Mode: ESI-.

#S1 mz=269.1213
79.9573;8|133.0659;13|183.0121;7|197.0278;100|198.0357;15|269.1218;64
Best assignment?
Ion C14H21O3S-, likely [M-H]- of C14H22O3S; structure open. Confidence 1.00. Retention time: 9.1 min. Energy setting: 60.
Structure candidates for C14H22O3S [M-H]-, most likely first: 4-(2,4,4-trimethylpentan-2-yl)benzenesulfonic acid, CC(C)(C)CC(C)(C)c1ccc(S(=O)(=O)O)cc1 (19%) | 4-(2-methylheptan-2-yl)benzenesulfonic acid, CCCCCC(C)(C)c1ccc(S(=O)(=O)O)cc1 (13%) | other (68%)
Annotated peaks: 133.0659 C9H9O- | 183.0121 C8H7O3S- (loss of C6H14) | 197.0278 C9H9O3S- (loss of C5H12) | 198.0357 C9H10O3S-• | 269.1218 C14H21O3S- precursor

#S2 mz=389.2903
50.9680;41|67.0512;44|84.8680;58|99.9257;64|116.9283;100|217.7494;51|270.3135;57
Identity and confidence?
Unassigned. Retention time: 9.1 min. Energy setting: 60.

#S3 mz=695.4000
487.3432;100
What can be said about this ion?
Ion C37H59O12-, likely [M+HCOO]- of C36H58O10; structure open. Confidence 0.98. Retention time: 9.1 min. Energy setting: 60.
Structure candidates for C36H58O10 [M+HCOO]-, most likely first: Pedunculoside, CC1CCC2(C(=O)OC3OC(CO)C(O)C(O)C3O)CCC3(C)C(=CCC4C5(C)CCC(O)C(C)(CO)C5CCC43C)C2C1(C)O (19%) | Rosamultin, CC1CCC2(C(=O)OC3OC(CO)C(O)C(O)C3O)CCC3(C)C(=CCC4C5(C)CC(O)C(O)C(C)(C)C5CCC43C)C2C1(C)O (9%) | other (72%)
Annotated peaks: 487.3432 C30H47O5-

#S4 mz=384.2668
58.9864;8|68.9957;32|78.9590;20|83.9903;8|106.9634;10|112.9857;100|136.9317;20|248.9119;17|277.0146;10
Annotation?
Not annotated. Retention time: 9.2 min. Energy setting: 60.

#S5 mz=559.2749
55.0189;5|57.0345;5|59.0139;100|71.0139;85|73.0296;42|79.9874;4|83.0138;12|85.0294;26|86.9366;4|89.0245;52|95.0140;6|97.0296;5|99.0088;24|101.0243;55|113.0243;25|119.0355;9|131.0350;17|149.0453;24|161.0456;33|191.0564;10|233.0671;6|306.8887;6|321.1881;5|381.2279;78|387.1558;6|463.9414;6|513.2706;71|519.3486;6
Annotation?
Level 3: related to the [M+HCOO]- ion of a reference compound, CC1(C)C2CC=C(COC3OC(COC4OCC(O)(CO)C4O)C(O)C(O)C3O)C1C2, with +C5H8 (+68.0626 Da). Ion C27H43O12-, neutral C26H42O10. Treat the relationship as a lead only. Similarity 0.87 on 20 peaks. Retention time: 9.2 min. Energy setting: 60.
Annotated peaks: 55.0189 C3H3O- | 57.0345 C3H5O- | 59.0139 C2H3O2- | 71.0139 C3H3O2- | 73.0296 C3H5O2- | 83.0138 C4H3O2- | 85.0294 C4H5O2- | 89.0245 C3H5O3- | 95.0140 C5H3O2- | 97.0296 C5H5O2- | 99.0088 C4H3O3- | 101.0243 C4H5O3- | 113.0243 C5H5O3- | 119.0355 C4H7O4- | 131.0350 C5H7O4- | 149.0453 C5H9O5- | 161.0456 C6H9O5- | 191.0564 C7H11O6- | 233.0671 C9H13O7- | 381.2279 C21H33O6- | 513.2706 C26H41O10- (loss of CH2O2)

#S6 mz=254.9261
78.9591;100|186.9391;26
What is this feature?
Unassigned. Retention time: 9.2 min. Energy setting: 60.

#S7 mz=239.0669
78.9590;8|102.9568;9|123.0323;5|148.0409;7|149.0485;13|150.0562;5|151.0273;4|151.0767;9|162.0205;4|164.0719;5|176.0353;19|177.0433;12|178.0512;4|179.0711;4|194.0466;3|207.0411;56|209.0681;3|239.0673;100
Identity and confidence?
Ion C10H11N2O5-, likely [M-H]- of C10H12N2O5; structure open. Confidence 1.00. Retention time: 9.2 min. Energy setting: 60.
Structure candidates for C10H12N2O5 [M-H]-, most likely first: Dinoterb, CC(C)(C)c1cc([N+](=O)[O-])cc([N+](=O)[O-])c1O (22%) | 4-tert-butyl-2,6-dinitrophenol, CC(C)(C)c1cc([N+](=O)[O-])c(O)c([N+](=O)[O-])c1 (4%) | other (74%)
Annotated peaks: 148.0409 C8H6NO2- (loss of C2H5NO3) | 149.0485 C8H7NO2-• | 150.0562 C8H8NO2- (loss of C2H3NO3) | 151.0767 C9H11O2- (loss of CN2O3) | 164.0719 C9H10NO2- (loss of CHNO3) | 176.0353 C9H6NO3- (loss of CH5NO2) | 177.0433 C9H7NO3-• | 178.0512 C9H8NO3- (loss of CH3NO2) | 194.0466 C9H8NO4- (loss of CH3NO) | 207.0411 C9H7N2O4- (loss of CH4O) | 239.0673 C10H11N2O5- precursor

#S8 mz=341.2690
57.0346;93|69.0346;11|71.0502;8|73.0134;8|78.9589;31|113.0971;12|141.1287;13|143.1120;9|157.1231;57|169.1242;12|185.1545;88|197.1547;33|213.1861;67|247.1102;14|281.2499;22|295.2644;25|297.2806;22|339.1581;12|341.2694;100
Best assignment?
The ion is C20H37O4-. Confidence 0.99. Retention time: 9.3 min. Energy setting: 60.
Annotated peaks: 57.0346 C3H5O- | 69.0346 C4H5O- | 71.0502 C4H7O- | 113.0971 C7H13O- | 141.1287 C9H17O- | 157.1231 C9H17O2- | 169.1242 C10H17O2- | 185.1545 C11H21O2- | 197.1547 C12H21O2- | 213.1861 C13H25O2- | 295.2644 C19H35O2- (loss of CH2O2) | 297.2806 C19H37O2- (loss of CO2) | 341.2694 C20H37O4- precursor

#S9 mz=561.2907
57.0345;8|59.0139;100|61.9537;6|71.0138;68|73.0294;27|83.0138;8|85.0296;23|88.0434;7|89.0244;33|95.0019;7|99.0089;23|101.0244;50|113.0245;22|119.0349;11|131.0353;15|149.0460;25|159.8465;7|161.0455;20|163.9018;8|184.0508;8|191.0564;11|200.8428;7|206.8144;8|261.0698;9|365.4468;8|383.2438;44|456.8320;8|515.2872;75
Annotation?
The ion is C27H45O12-. Confidence 1.00. Retention time: 9.3 min. Energy setting: 60.
Annotated peaks: 57.0345 C3H5O- | 59.0139 C2H3O2- | 71.0138 C3H3O2- | 73.0294 C3H5O2- | 83.0138 C4H3O2- | 85.0296 C4H5O2- | 89.0244 C3H5O3- | 99.0089 C4H3O3- | 101.0244 C4H5O3- | 113.0245 C5H5O3- | 119.0349 C4H7O4- | 131.0353 C5H7O4- | 149.0460 C5H9O5- | 161.0455 C6H9O5- | 191.0564 C7H11O6- | 383.2438 C21H35O6- | 515.2872 C26H43O10- (loss of CH2O2)

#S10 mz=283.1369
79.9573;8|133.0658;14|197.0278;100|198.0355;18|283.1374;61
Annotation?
Ion C15H23O3S-, likely [M-H]- of C15H24O3S; structure open. Likely class: Benzene and substituted derivatives. Confidence 1.00. Retention time: 9.3 min. Energy setting: 60.
Structure candidates for C15H24O3S [M-H]-, most likely first: CCCCCCC(C)(C)c1ccc(S(=O)(=O)O)cc1 (in silico) (17%) | other (83%)
Annotated peaks: 133.0658 C9H9O- | 197.0278 C9H9O3S- (loss of C6H14) | 198.0355 C9H10O3S-• | 283.1374 C15H23O3S- precursor

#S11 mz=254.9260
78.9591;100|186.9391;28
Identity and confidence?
Unassigned. Retention time: 9.3 min. Energy setting: 60.

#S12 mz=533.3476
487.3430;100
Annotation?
The ion is C31H49O7-. Likely class: Prenol lipids. Confidence 1.00. Retention time: 9.4 min. Energy setting: 60.
Annotated peaks: 487.3430 C30H47O5- (loss of CH2O2)

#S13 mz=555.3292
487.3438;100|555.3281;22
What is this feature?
The ion is C31H48NaO7-. This ion alone may not settle the call. Confidence 0.97. Retention time: 9.4 min. Energy setting: 60.
Annotated peaks: 487.3438 C30H47O5- (loss of CHNaO2) | 555.3281 C31H48NaO7- precursor

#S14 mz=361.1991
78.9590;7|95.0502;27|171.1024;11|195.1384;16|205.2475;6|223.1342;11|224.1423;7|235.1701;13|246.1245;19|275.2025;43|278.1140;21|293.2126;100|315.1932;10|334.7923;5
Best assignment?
The ion is C19H30NaO5-. This ion alone may not settle the call. Confidence 0.94. Retention time: 9.7 min. Energy setting: 60.
Annotated peaks: 95.0502 C6H7O- | 171.1024 C9H15O3- | 195.1384 C12H19O2- | 223.1342 C13H19O3- | 235.1701 C15H23O2- | 246.1245 C13H19NaO3-• | 275.2025 C18H27O2- (loss of CH3NaO3) | 278.1140 C13H19NaO5-• | 293.2126 C18H29O3- (loss of CHNaO2) | 315.1932 C18H28NaO3- (loss of CH2O2)

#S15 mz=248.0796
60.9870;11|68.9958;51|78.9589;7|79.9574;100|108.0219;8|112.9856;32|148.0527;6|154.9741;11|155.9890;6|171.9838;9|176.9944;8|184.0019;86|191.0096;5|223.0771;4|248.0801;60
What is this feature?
No annotation. Retention time: 10.0 min. Energy setting: 60.

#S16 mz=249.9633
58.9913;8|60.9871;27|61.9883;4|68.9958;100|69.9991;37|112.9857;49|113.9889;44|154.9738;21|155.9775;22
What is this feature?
Unknown. Retention time: 10.0 min. Energy setting: 60.

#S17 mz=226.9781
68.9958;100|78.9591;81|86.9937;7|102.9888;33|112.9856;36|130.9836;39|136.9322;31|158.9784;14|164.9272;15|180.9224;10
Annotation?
Not annotated. Retention time: 10.0 min. Energy setting: 60.

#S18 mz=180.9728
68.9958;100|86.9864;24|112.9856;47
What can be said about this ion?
Unknown. Retention time: 10.1 min. Energy setting: 60.

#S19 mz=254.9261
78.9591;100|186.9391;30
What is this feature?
Unassigned. Retention time: 10.1 min. Energy setting: 60.

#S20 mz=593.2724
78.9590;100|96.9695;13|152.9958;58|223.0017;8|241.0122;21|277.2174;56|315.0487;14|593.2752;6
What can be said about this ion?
Lipid: LPI 18:3 (C27H47O12P, [M-H]-). Retention time: 10.2 min. Energy setting: 60.
Annotated peaks: 78.9590 O3P- | 96.9695 H2O4P- | 152.9958 C3H6O5P- | 223.0017 C6H8O7P- | 241.0122 C6H10O8P- | 277.2174 C18H29O2- | 315.0487 C9H16O10P- | 593.2752 C27H46O12P- precursor

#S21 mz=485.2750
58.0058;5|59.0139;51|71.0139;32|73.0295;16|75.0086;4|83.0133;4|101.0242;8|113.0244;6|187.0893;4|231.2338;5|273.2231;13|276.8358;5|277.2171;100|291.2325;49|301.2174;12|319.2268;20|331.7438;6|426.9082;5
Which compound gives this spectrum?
The ion is C25H41O9-. Confidence 0.97. Retention time: 10.2 min. Energy setting: 60.
Annotated peaks: 59.0139 C2H3O2- | 71.0139 C3H3O2- | 73.0295 C3H5O2- | 75.0086 C2H3O3- | 83.0133 C4H3O2- | 101.0242 C4H5O3- | 113.0244 C5H5O3- | 231.2338 C14H31O2- | 273.2231 C19H29O- | 277.2171 C18H29O2- | 291.2325 C19H31O2- | 301.2174 C20H29O2-

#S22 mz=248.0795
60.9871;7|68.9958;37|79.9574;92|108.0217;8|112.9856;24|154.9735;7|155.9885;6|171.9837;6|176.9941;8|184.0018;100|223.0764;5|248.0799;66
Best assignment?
No confident match or formula. Retention time: 10.3 min. Energy setting: 60.

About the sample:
Mass spectrometer: Thermo Q Exactive Orbitrap
Run details: method: negative mode; run type: pooled QC; chromatography: Reversed phase; ACQUITY UPLC BEH C18 (100 x 2.1mm,1.7um); material: Plant
Title: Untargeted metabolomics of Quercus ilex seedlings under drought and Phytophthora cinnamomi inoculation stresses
